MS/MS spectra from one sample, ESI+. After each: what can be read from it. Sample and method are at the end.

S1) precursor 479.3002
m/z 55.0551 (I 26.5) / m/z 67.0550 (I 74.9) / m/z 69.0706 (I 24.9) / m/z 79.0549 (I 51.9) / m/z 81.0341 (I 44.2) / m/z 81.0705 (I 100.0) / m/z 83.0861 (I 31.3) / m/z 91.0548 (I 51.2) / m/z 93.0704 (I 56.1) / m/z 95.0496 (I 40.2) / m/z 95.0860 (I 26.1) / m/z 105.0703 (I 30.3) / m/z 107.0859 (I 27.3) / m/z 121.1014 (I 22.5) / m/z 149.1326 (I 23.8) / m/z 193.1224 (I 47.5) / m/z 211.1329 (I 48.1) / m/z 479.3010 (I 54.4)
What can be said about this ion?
The ion is C27H43O7+. Energy setting: 27.5.
Peak formulas, by exact mass: 479.3010 = precursor | 211.1329 = C12H19O3+ | 193.1224 = C12H17O2+ | 149.1326 = C11H17+ | 121.1014 = C9H13+ | 107.0859 = C8H11+ | 105.0703 = C8H9+ | 95.0860 = C7H11+ | 95.0496 = C6H7O+ | 93.0704 = C7H9+ | 91.0548 = C7H7+ | 83.0861 = C6H11+ | 81.0705 = C6H9+ | 81.0341 = C5H5O+ | 79.0549 = C6H7+ | 69.0706 = C5H9+ | 67.0550 = C5H7+ | 55.0551 = C4H7+

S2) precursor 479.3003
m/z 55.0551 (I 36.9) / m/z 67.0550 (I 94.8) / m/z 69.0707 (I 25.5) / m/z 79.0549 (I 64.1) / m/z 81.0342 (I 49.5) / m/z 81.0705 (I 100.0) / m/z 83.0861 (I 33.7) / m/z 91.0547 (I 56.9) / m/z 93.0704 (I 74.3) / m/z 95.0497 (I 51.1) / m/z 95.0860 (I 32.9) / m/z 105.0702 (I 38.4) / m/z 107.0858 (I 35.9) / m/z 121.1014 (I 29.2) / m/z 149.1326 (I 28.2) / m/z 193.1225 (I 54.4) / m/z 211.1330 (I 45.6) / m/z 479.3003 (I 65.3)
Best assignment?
The ion is C27H43O7+. Energy setting: 27.5.
Peak formulas, by exact mass: 479.3003 = precursor | 211.1330 = C12H19O3+ | 193.1225 = C12H17O2+ | 149.1326 = C11H17+ | 121.1014 = C9H13+ | 107.0858 = C8H11+ | 105.0702 = C8H9+ | 95.0860 = C7H11+ | 95.0497 = C6H7O+ | 93.0704 = C7H9+ | 91.0547 = C7H7+ | 83.0861 = C6H11+ | 81.0705 = C6H9+ | 81.0342 = C5H5O+ | 79.0549 = C6H7+ | 69.0707 = C5H9+ | 67.0550 = C5H7+ | 55.0551 = C4H7+

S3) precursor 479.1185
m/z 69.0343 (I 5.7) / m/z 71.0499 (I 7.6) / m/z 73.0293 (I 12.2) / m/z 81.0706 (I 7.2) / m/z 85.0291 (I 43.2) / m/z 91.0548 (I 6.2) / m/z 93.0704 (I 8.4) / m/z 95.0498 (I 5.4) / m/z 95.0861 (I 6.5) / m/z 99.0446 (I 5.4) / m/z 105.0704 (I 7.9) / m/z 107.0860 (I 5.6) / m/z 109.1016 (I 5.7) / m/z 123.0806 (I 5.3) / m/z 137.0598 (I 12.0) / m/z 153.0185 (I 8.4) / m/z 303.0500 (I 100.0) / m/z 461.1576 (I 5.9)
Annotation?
The ion is C22H23O12+. Energy setting: 27.5.
Peak formulas, by exact mass: 303.0500 = C15H11O7+ | 153.0185 = C7H5O4+ | 137.0598 = C8H9O2+ | 123.0806 = C8H11O+ | 109.1016 = C8H13+ | 107.0860 = C8H11+ | 105.0704 = C8H9+ | 99.0446 = C5H7O2+ | 95.0861 = C7H11+ | 95.0498 = C6H7O+ | 93.0704 = C7H9+ | 91.0548 = C7H7+ | 85.0291 = C4H5O2+ | 81.0706 = C6H9+ | 73.0293 = C3H5O2+ | 71.0499 = C4H7O+ | 69.0343 = C4H5O+

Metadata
Organism listed for the study: Triadica sebifera
MS platform: Q Exactive
Project: Reference metabolome of Triadica sebifera, several tissues, redundant spectra removed
